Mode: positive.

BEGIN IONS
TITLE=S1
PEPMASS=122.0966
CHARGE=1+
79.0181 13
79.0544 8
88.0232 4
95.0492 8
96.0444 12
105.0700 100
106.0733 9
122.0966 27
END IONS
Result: Ion formula C8H12N+; adduct and structure open. RT = 0.7 min.
Assigned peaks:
  79.0544 C6H7+ (C2H5N lost)
  105.0700 C8H9+ (NH3 lost)
  122.0966 C8H12N+ (precursor)

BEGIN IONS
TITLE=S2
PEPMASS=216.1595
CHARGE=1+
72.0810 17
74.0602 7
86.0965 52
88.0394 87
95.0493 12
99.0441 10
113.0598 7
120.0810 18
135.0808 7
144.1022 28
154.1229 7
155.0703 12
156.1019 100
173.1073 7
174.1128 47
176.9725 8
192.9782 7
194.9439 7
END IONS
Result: Likely formula C11H21NO3 ([M+H]+, ion C11H22NO3+). RT = 1.2 min.
Assigned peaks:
  72.0810 C4H10N+
  74.0602 C3H8NO+
  86.0965 C5H12N+
  88.0394 C3H6NO2+
  95.0493 C6H7O+
  99.0441 C5H7O2+
  113.0598 C6H9O2+
  120.0810 C8H10N+ (C3H12O3 lost)
  135.0808 C9H11O+ (C2H11NO2 lost)
  144.1022 C7H14NO2+ (C4H8O lost)
  154.1229 C9H16NO+ (C2H6O2 lost)
  156.1019 C8H14NO2+ (C3H8O lost)
  174.1128 C8H16NO3+ (C3H6 lost)
Structure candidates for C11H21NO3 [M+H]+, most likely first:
  CC(=O)CC(C)NC(CC(C)C)C(=O)O, p=8%
  CCCCCC=CCNC(CO)C(=O)O, p=3%
  none of these, p=89%

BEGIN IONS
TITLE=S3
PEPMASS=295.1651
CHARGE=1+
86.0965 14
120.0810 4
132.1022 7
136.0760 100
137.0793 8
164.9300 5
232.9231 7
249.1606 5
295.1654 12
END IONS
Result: Tentative: H-Tyr-Ile-OH (C15H22N2O4, [M+H]+), CCC(C)C(NC(=O)C(N)Cc1ccc(O)cc1)C(=O)O, or a close isomer. Alternative with the same formula: H-Tyr-Leu-OH (CC(C)CC(NC(=O)C(N)Cc1ccc(O)cc1)C(=O)O). Compound class: Organic acids and derivatives / Carboxylic acids and derivatives. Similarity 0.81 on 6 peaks. RT = 1.5 min.
Assigned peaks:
  86.0965 C5H12N+
  132.1022 C6H14NO2+
  136.0760 C8H10NO+
  249.1606 C14H21N2O2+ (CH2O2 lost)
  295.1654 C15H23N2O4+ (precursor)

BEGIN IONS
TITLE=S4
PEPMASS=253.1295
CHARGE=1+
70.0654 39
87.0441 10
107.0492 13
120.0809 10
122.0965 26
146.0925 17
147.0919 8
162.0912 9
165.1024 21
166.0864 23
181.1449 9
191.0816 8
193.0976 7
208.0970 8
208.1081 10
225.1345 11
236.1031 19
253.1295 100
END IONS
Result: Likely formula C11H16N4O3 ([M+H]+, ion C11H17N4O3+). Likely class: Carboxylic acids and derivatives. RT = 0.7 min.
Assigned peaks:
  70.0654 C4H8N+
  87.0441 C4H7O2+
  107.0492 C7H7O+
  120.0809 C8H10N+
  122.0965 C8H12N+
  146.0925 C5H12N3O2+
  147.0919 C9H11N2+
  162.0912 C10H12NO+ (CH5N3O2 lost)
  165.1024 C9H13N2O+ (C2H4N2O2 lost)
  166.0864 C9H12NO2+ (C2H5N3O lost)
  181.1449 C9H17N4+ (C2O3 lost)
  191.0816 C10H11N2O2+ (CH6N2O lost)
  193.0976 C10H13N2O2+ (CH4N2O lost)
  208.1081 C10H14N3O2+ (CH3NO lost)
  225.1345 C10H17N4O2+ (CO lost)
  236.1031 C11H14N3O3+ (NH3 lost)
  253.1295 C11H17N4O3+ (precursor)

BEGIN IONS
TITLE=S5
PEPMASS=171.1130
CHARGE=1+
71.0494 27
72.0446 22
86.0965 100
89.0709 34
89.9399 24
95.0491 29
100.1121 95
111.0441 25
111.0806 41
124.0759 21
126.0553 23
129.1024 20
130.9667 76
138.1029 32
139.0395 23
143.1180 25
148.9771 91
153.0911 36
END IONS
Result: Ion formula C8H15N2O2+; adduct and structure open. RT = 0.6 min.
Assigned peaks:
  71.0494 C4H7O+
  72.0446 C3H6NO+ (C5H9NO lost)
  86.0965 C5H12N+ (C3H3NO2 lost)
  89.0709 C3H9N2O+ (C5H6O lost)
  95.0491 C6H7O+ (C2H8N2O lost)
  100.1121 C6H14N+ (C2HNO2 lost)
  111.0441 C6H7O2+ (C2H8N2 lost)
  111.0806 C7H11O+ (CH4N2O lost)
  124.0759 C7H10NO+ (CH5NO lost)
  126.0553 C6H8NO2+ (C2H7N lost)
  129.1024 C6H13N2O+ (C2H2O lost)
  143.1180 C7H15N2O+ (CO lost)

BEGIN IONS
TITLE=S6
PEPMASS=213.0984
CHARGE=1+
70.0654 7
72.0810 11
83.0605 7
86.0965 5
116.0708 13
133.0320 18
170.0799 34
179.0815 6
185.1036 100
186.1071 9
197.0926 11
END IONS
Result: Likely formula C8H12N4O3 ([M+H]+, ion C8H13N4O3+). RT = 0.7 min.
Assigned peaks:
  70.0654 C4H8N+
  72.0810 C4H10N+
  83.0605 C4H7N2+
  86.0965 C5H12N+
  116.0708 C5H10NO2+ (C3H3N3O lost)
  170.0799 C6H10N4O2+•
  185.1036 C7H13N4O2+ (CO lost)
Structure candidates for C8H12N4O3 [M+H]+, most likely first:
  CN(C=O)c1c(N)n(C)c(=O)n(C)c1=O, p=48%
  none of these, p=52%

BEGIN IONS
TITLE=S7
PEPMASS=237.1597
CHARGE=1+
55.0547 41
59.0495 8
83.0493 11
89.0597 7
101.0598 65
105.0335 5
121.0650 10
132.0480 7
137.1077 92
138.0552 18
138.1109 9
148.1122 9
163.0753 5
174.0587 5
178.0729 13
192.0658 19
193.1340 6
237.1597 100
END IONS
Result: Ion formula C13H21N2O2+; adduct and structure open. RT = 0.8 min.
Assigned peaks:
  55.0547 C4H7+
  59.0495 C3H7O+
  83.0493 C5H7O+
  101.0598 C5H9O2+
  105.0335 C7H5O+
  121.0650 C8H9O+
  137.1077 C8H13N2+
  138.0552 C7H8NO2+ (C6H13N lost)
  148.1122 C10H14N+ (C3H7NO2 lost)
  163.0753 C10H11O2+ (C3H10N2 lost)
  193.1340 C11H17N2O+ (C2H4O lost)
  237.1597 C13H21N2O2+ (precursor)

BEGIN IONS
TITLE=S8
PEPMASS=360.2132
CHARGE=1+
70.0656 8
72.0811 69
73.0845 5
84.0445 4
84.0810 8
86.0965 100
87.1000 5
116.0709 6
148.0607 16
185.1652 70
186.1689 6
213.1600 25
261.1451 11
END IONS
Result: Likely formula C16H29N3O6 ([M+H]+, ion C16H30N3O6+). Likely class: Polypeptides. RT = 0.8 min.
Assigned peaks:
  70.0656 C4H8N+
  72.0811 C4H10N+
  84.0445 C4H6NO+
  84.0810 C5H10N+
  86.0965 C5H12N+
  116.0709 C5H10NO2+
  148.0607 C5H10NO4+
  185.1652 C10H21N2O+
  213.1600 C11H21N2O2+
  261.1451 C11H21N2O5+ (C5H9NO lost)
Structure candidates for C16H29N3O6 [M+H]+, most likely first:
  Ile-Val-Glu, CCC(C)C(N)C(=O)NC(C(=O)NC(CCC(=O)O)C(=O)O)C(C)C, p=48%
  Leu-Val-Glu, CC(C)CC(N)C(=O)NC(C(=O)NC(CCC(=O)O)C(=O)O)C(C)C, p=6%
  Val-Ile-Glu, CCC(C)C(NC(=O)C(N)C(C)C)C(=O)NC(CCC(=O)O)C(=O)O, p=4%
  none of these, p=42%

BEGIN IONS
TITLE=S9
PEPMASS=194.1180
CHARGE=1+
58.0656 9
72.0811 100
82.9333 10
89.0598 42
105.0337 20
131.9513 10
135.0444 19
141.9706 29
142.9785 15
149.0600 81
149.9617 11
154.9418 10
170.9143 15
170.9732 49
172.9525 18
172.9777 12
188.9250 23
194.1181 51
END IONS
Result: Likely formula C11H15NO2 ([M+H]+, ion C11H16NO2+). Likely class: Benzene and substituted derivatives. RT = 1.7 min.
Assigned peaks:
  58.0656 C3H8N+
  72.0811 C4H10N+
  105.0337 C7H5O+ (C4H11NO lost)
  135.0444 C8H7O2+ (C3H9N lost)
  149.0600 C9H9O2+ (C2H7N lost)
  194.1181 C11H16NO2+ (precursor)
Structure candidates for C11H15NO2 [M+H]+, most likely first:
  2-(Dimethylamino)ethyl benzoate, CN(C)CCOC(=O)c1ccccc1, p=40%
  none of these, p=60%

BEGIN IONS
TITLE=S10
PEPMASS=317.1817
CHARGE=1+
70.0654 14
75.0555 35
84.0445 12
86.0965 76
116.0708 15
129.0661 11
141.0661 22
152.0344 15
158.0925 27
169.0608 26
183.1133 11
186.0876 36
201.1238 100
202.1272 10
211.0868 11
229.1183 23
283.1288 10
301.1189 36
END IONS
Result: Likely formula C13H24N4O5 ([M+H]+, ion C13H25N4O5+). RT = 0.7 min.
Assigned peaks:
  70.0654 C4H8N+
  75.0555 C2H7N2O+
  84.0445 C4H6NO+
  86.0965 C5H12N+
  116.0708 C5H10NO2+
  129.0661 C5H9N2O2+
  141.0661 C6H9N2O2+
  152.0344 C7H6NO3+
  158.0925 C6H12N3O2+
  169.0608 C7H9N2O3+
  183.1133 C9H15N2O2+
  186.0876 C7H12N3O3+
  201.1238 C9H17N2O3+
  229.1183 C10H17N2O4+ (C3H8N2O lost)

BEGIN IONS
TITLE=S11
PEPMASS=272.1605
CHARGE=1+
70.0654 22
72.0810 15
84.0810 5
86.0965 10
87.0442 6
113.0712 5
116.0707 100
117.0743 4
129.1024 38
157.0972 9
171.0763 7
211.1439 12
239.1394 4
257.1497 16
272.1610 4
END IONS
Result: Likely formula C12H21N3O4 ([M+H]+, ion C12H22N3O4+). Likely class: Carboxylic acids and derivatives. RT = 0.7 min.
Assigned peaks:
  70.0654 C4H8N+
  72.0810 C4H10N+
  84.0810 C5H10N+
  86.0965 C5H12N+
  87.0442 C4H7O2+
  113.0712 C5H9N2O+
  116.0707 C5H10NO2+
  129.1024 C6H13N2O+
  157.0972 C7H13N2O2+
  171.0763 C7H11N2O3+
  211.1439 C11H19N2O2+ (CH3NO2 lost)
  272.1610 C12H22N3O4+ (precursor)
Structure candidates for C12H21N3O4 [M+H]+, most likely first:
  Gly-Val-Pro, CC(C)C(NC(=O)CN)C(=O)N1CCCC1C(=O)O, p=13%
  CCC(C)C(NC(N)=O)C(=O)N1CCCC1C(=O)O (in silico), p=4%
  none of these, p=83%

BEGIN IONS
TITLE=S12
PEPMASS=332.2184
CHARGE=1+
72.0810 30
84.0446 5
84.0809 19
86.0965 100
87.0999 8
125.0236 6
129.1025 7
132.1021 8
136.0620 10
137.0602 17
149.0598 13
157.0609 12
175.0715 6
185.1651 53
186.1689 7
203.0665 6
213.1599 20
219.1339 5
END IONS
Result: Likely formula C15H29N3O5 ([M+H]+, ion C15H30N3O5+). RT = 0.7 min.
Assigned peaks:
  72.0810 C4H10N+
  84.0446 C4H6NO+
  84.0809 C5H10N+
  86.0965 C5H12N+
  125.0236 C6H5O3+
  129.1025 C6H13N2O+
  132.1021 C6H14NO2+
  137.0602 C8H9O2+
  149.0598 C9H9O2+
  157.0609 C6H9N2O3+
  175.0715 C6H11N2O4+
  185.1651 C10H21N2O+
  203.0665 C7H11N2O5+
  213.1599 C11H21N2O2+
  219.1339 C9H19N2O4+
Structure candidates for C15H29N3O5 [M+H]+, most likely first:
  Leu-Val-Thr, CC(C)CC(N)C(=O)NC(C(=O)NC(C(=O)O)C(C)O)C(C)C, p=8%
  Ile-Val-Thr, CCC(C)C(N)C(=O)NC(C(=O)NC(C(=O)O)C(C)O)C(C)C, p=3%
  none of these, p=89%

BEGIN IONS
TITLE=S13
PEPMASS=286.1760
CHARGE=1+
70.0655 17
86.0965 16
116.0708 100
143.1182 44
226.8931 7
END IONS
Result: Likely formula C13H23N3O4 ([M+H]+, ion C13H24N3O4+). Likely class: Carboxylic acids and derivatives. RT = 1.6 min.
Assigned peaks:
  70.0655 C4H8N+
  86.0965 C5H12N+
  116.0708 C5H10NO2+
  143.1182 C7H15N2O+
Structure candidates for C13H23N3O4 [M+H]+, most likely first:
  Ala-Val-Pro, CC(N)C(=O)NC(C(=O)N1CCCC1C(=O)O)C(C)C, p=51%
  Val-Ala-Pro, CC(NC(=O)C(N)C(C)C)C(=O)N1CCCC1C(=O)O, p=4%
  CC(C)CC(N)C(=O)NCC(=O)N1CCCC1C(=O)O, p=4%
  none of these, p=41%

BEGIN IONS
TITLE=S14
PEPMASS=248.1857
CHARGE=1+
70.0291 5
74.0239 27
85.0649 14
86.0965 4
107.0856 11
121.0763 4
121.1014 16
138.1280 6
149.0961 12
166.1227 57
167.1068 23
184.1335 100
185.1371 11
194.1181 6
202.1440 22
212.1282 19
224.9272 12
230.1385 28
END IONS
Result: Ion formula C12H26NO4+; adduct and structure open. RT = 1.5 min.
Assigned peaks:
  70.0291 C3H4NO+
  74.0239 C2H4NO2+
  85.0649 C5H9O+
  86.0965 C5H12N+
  107.0856 C8H11+
  121.1014 C9H13+
  138.1280 C9H16N+
  149.0961 C10H13O+ (C2H13NO3 lost)
  166.1227 C10H16NO+ (C2H10O3 lost)
  167.1068 C10H15O2+ (C2H11NO2 lost)
  184.1335 C10H18NO2+ (C2H8O2 lost)
  202.1440 C10H20NO3+ (C2H6O lost)

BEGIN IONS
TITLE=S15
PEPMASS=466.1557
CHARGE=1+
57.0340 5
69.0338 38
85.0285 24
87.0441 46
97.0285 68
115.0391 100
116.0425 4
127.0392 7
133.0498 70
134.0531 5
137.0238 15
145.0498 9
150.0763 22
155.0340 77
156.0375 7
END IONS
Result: Ion formula C18H28NO13+; adduct and structure open. RT = 1.0 min.
Assigned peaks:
  57.0340 C3H5O+
  69.0338 C4H5O+
  85.0285 C4H5O2+
  87.0441 C4H7O2+
  97.0285 C5H5O2+
  115.0391 C5H7O3+
  127.0392 C6H7O3+
  133.0498 C5H9O4+
  137.0238 C7H5O3+
  145.0498 C6H9O4+
  150.0763 C5H12NO4+
  155.0340 C7H7O4+

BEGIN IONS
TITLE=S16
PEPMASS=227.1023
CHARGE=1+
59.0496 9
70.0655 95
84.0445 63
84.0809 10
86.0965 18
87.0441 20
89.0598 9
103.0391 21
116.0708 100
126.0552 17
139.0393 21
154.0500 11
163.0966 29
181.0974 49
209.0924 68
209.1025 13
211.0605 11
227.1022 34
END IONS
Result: Likely formula C10H14N2O4 ([M+H]+, ion C10H15N2O4+). Likely class: Carboxylic acids and derivatives. RT = 0.6 min.
Assigned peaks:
  59.0496 C3H7O+
  70.0655 C4H8N+
  84.0445 C4H6NO+
  84.0809 C5H10N+
  86.0965 C5H12N+
  87.0441 C4H7O2+
  89.0598 C4H9O2+
  103.0391 C4H7O3+
  116.0708 C5H10NO2+
  126.0552 C6H8NO2+
  139.0393 C7H7O3+ (C3H8N2O lost)
  154.0500 C7H8NO3+ (C3H7NO lost)
  181.0974 C9H13N2O2+ (CH2O2 lost)
  209.0924 C10H13N2O3+ (H2O lost)
  227.1022 C10H15N2O4+ (precursor)

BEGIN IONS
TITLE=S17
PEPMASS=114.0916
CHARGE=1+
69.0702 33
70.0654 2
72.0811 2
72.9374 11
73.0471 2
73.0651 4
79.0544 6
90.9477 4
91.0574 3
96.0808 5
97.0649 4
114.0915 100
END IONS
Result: Ion formula C6H12NO+; adduct and structure open. RT = 0.8 min.
Assigned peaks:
  69.0702 C5H9+ (CH3NO lost)
  70.0654 C4H8N+ (C2H4O lost)
  72.0811 C4H10N+ (C2H2O lost)
  73.0651 C4H9O+ (C2H3N lost)
  79.0544 C6H7+ (H2O + NH3 lost)
  96.0808 C6H10N+ (H2O lost)
  97.0649 C6H9O+ (NH3 lost)
  114.0915 C6H12NO+ (precursor)

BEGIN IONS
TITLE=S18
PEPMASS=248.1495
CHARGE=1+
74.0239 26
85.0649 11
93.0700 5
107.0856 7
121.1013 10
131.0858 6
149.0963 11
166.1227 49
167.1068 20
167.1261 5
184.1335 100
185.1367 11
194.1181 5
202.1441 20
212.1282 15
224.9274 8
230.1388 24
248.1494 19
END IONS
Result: Likely formula C11H21NO5 ([M+H]+, ion C11H22NO5+). Likely class: Carboxylic acids and derivatives. RT = 1.4 min.
Assigned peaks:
  74.0239 C2H4NO2+
  85.0649 C5H9O+
  93.0700 C7H9+
  107.0856 C8H11+
  121.1013 C9H13+
  131.0858 C10H11+
  149.0963 C10H13O+ (CH9NO4 lost)
  166.1227 C10H16NO+ (CH6O4 lost)
  167.1068 C10H15O2+ (CH7NO3 lost)
  184.1335 C10H18NO2+ (CH2O2 + H2O lost)
  194.1181 C11H16NO2+ (3 H2O lost)
  202.1441 C10H20NO3+ (CH2O2 lost)
  212.1282 C11H18NO3+ (2 H2O lost)
  230.1388 C11H20NO4+ (H2O lost)
  248.1494 C11H22NO5+ (precursor)
Structure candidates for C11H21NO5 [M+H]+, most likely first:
  NC(C(=O)O)C(O)CCCCCCCC(=O)O (in silico), p=6%
  NC(CC(O)CCCCCCC(=O)O)C(=O)O (in silico), p=5%
  none of these, p=89%

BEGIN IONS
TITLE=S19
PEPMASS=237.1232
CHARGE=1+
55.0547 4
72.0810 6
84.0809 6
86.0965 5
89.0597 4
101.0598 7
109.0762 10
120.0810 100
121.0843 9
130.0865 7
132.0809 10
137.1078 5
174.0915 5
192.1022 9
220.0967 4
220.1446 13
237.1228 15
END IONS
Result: Likely formula C12H16N2O3 ([M+H]+, ion C12H17N2O3+). RT = 0.6 min.
Assigned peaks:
  55.0547 C4H7+
  72.0810 C4H10N+
  84.0809 C5H10N+
  86.0965 C5H12N+
  101.0598 C5H9O2+
  109.0762 C6H9N2+
  120.0810 C8H10N+
  130.0865 C6H12NO2+
  132.0809 C9H10N+
  137.1078 C8H13N2+
  174.0915 C11H12NO+ (CH5NO2 lost)
  192.1022 C11H14NO2+ (CH3NO lost)
  220.0967 C12H14NO3+ (NH3 lost)
  237.1228 C12H17N2O3+ (precursor)

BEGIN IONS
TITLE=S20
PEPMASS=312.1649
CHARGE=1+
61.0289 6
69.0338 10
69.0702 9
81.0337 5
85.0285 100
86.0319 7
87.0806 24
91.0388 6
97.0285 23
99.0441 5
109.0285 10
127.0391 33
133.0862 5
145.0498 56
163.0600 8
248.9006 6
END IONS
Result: Likely formula C12H22O8 ([M+NH4]+, ion C12H26NO8+). RT = 1.7 min.
Assigned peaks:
  61.0289 C2H5O2+
  69.0338 C4H5O+
  69.0702 C5H9+
  81.0337 C5H5O+
  85.0285 C4H5O2+
  87.0806 C5H11O+
  91.0388 C3H7O3+
  97.0285 C5H5O2+
  99.0441 C5H7O2+
  109.0285 C6H5O2+
  127.0391 C6H7O3+
  133.0862 C6H13O3+
  145.0498 C6H9O4+
  163.0600 C6H11O5+

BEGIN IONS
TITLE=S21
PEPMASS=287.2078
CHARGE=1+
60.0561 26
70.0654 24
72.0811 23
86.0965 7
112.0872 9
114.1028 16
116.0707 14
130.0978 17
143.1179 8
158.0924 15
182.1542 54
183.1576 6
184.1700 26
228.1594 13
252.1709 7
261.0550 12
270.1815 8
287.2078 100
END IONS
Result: Likely formula C13H26N4O3 ([M+H]+, ion C13H27N4O3+). Likely class: Carboxylic acids and derivatives. RT = 1.1 min.
Assigned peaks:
  70.0654 C4H8N+
  72.0811 C4H10N+
  86.0965 C5H12N+
  112.0872 C5H10N3+
  114.1028 C5H12N3+
  116.0707 C5H10NO2+
  130.0978 C5H12N3O+
  143.1179 C7H15N2O+
  158.0924 C6H12N3O2+
  182.1542 C11H20NO+
  184.1700 C11H22NO+
  228.1594 C12H22NO3+ (CH5N3 lost)
  252.1709 C13H22N3O2+ (H2O + NH3 lost)
  270.1815 C13H24N3O3+ (NH3 lost)
  287.2078 C13H27N4O3+ (precursor)

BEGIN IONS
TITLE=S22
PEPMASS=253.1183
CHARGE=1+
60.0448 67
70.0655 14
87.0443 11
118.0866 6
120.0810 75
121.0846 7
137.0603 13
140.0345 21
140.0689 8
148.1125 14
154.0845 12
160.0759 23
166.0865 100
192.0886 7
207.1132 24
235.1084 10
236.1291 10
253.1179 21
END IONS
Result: C12H16N2O4, [M+H]+: Ser-phe or an isomer (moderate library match). NC(CO)C(=O)NC(Cc1ccccc1)C(=O)O. Class: Organic acids and derivatives / Carboxylic acids and derivatives. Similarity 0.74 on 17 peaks. RT = 0.8 min.
Assigned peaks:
  60.0448 C2H6NO+
  70.0655 C4H8N+
  120.0810 C8H10N+
  166.0865 C9H12NO2+ (C3H5NO2 lost)
  207.1132 C11H15N2O2+ (CH2O2 lost)
  235.1084 C12H15N2O3+ (H2O lost)
  253.1179 C12H17N2O4+ (precursor)

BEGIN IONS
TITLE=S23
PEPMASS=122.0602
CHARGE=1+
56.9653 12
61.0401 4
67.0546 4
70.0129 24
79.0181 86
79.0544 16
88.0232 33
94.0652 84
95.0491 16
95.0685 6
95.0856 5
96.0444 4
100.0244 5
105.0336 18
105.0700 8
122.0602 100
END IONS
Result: Ion formula C7H8NO+; adduct and structure open. RT = 1.3 min.
Assigned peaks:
  67.0546 C5H7+ (C2HNO lost)
  79.0181 C5H3O+ (C2H5N lost)
  79.0544 C6H7+ (HNCO lost)
  94.0652 C6H8N+ (CO lost)
  95.0491 C6H7O+ (HCN lost)
  96.0444 C5H6NO+ (C2H2 lost)
  105.0336 C7H5O+ (NH3 lost)
  122.0602 C7H8NO+ (precursor)
Structure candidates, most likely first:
  Benzamide, NC(=O)c1ccccc1 as [M+H]+, p=15%
  Gabaculine, NC1C=CC=C(C(=O)O)C1 as [M+H-H2O]+, p=7%
  NC=C1C=CC=CC1=O as [M+H]+, p=3%
  6-aminocyclohexa-1,3-diene-1-carboxylic acid, NC1CC=CC=C1C(=O)O as [M+H-H2O]+, p=3%
  none of these, p=72%

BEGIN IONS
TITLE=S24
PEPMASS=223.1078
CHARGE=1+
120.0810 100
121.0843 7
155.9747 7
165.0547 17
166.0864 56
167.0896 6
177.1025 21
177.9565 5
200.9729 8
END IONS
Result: Level 2: Glycyl-L-phenylalanine | C11H14N2O3 | [M+H]+ | O=C(CN)NC(Cc1ccccc1)C(=O)O. Belongs to Organic acids and derivatives > Carboxylic acids and derivatives. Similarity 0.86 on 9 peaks. RT = 0.9 min.
Assigned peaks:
  120.0810 C8H10N+ phenylalanine immonium
  165.0547 C9H9O3+ (C2H6N2 lost)
  166.0864 C9H12NO2+ from *NC(Cc1ccccc1)C(=O)O
  177.1025 C10H13N2O+ (CH2O2 lost)

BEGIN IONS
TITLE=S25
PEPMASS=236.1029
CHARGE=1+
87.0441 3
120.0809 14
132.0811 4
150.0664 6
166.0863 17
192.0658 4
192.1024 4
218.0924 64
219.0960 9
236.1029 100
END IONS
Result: Likely formula C11H13N3O3 ([M+H]+, ion C11H14N3O3+). Likely class: Carboxylic acids and derivatives. RT = 1.0 min.
Assigned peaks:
  87.0441 C4H7O2+
  120.0809 C8H10N+
  132.0811 C9H10N+
  150.0664 C7H8N3O+ (C4H6O2 lost)
  166.0863 C9H12NO2+ (C2H2N2O lost)
  192.0658 C10H10NO3+ (CH4N2 lost)
  218.0924 C11H12N3O2+ (H2O lost)
  236.1029 C11H14N3O3+ (precursor)
Structure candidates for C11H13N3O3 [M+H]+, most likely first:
  4-[(2-oxo-1,3-dihydrobenzimidazol-5-yl)amino]butanoic acid, O=C(O)CCCNc1ccc2[nH]c(=O)[nH]c2c1, p=49%
  none of these, p=51%

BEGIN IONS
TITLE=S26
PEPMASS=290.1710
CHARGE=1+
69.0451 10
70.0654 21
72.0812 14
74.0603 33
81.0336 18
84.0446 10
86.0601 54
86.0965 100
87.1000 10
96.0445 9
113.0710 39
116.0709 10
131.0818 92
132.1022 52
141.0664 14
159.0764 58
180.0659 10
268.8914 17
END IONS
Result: Likely formula C12H23N3O5 ([M+H]+, ion C12H24N3O5+). Likely class: Carboxylic acids and derivatives. RT = 0.7 min.
Assigned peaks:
  69.0451 C3H5N2+
  70.0654 C4H8N+
  72.0812 C4H10N+
  74.0603 C3H8NO+
  81.0336 C5H5O+
  84.0446 C4H6NO+
  86.0601 C4H8NO+
  86.0965 C5H12N+
  96.0445 C5H6NO+
  113.0710 C5H9N2O+
  116.0709 C5H10NO2+
  131.0818 C5H11N2O2+
  132.1022 C6H14NO2+
  141.0664 C6H9N2O2+
  159.0764 C6H11N2O3+
  180.0659 C9H10NO3+
Structure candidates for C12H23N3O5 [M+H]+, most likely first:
  Gly-Thr-Leu, CC(C)CC(NC(=O)C(NC(=O)CN)C(C)O)C(=O)O, p=12%
  Ser-Ala-Leu, CC(C)CC(NC(=O)C(C)NC(=O)C(N)CO)C(=O)O, p=3%
  none of these, p=85%

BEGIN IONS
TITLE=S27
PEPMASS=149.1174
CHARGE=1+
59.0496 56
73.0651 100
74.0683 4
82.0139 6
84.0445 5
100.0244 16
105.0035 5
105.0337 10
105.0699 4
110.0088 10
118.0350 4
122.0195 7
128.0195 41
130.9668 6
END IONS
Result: Likely formula C7H16O3 ([M+H]+, ion C7H17O3+). Likely class: Organooxygen compounds. RT = 1.8 min.
Assigned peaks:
  59.0496 C3H7O+ (C4H10O2 lost)
  73.0651 C4H9O+ (C3H8O2 lost)

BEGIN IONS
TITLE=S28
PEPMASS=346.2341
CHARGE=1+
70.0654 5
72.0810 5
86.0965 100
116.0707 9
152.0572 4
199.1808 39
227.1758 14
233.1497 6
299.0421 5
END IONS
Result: Likely formula C16H31N3O5 ([M+H]+, ion C16H32N3O5+). Likely class: Polypeptides. RT = 1.7 min.
Assigned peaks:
  70.0654 C4H8N+
  72.0810 C4H10N+
  86.0965 C5H12N+
  116.0707 C5H10NO2+
  199.1808 C11H23N2O+
  227.1758 C12H23N2O2+
  233.1497 C10H21N2O4+

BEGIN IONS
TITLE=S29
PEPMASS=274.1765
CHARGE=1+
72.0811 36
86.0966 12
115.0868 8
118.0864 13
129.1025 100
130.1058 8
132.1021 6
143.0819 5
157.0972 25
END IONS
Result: Likely formula C12H23N3O4 ([M+H]+, ion C12H24N3O4+). RT = 0.9 min.
Assigned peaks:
  72.0811 C4H10N+
  86.0966 C5H12N+
  115.0868 C5H11N2O+
  118.0864 C5H12NO2+
  129.1025 C6H13N2O+
  132.1021 C6H14NO2+
  143.0819 C6H11N2O2+
  157.0972 C7H13N2O2+
Structure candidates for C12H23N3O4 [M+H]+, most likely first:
  Gly-Val-Val, CC(C)C(NC(=O)C(NC(=O)CN)C(C)C)C(=O)O, p=45%
  Val-Gly-Val, CC(C)C(N)C(=O)NCC(=O)NC(C(=O)O)C(C)C, p=5%
  none of these, p=50%
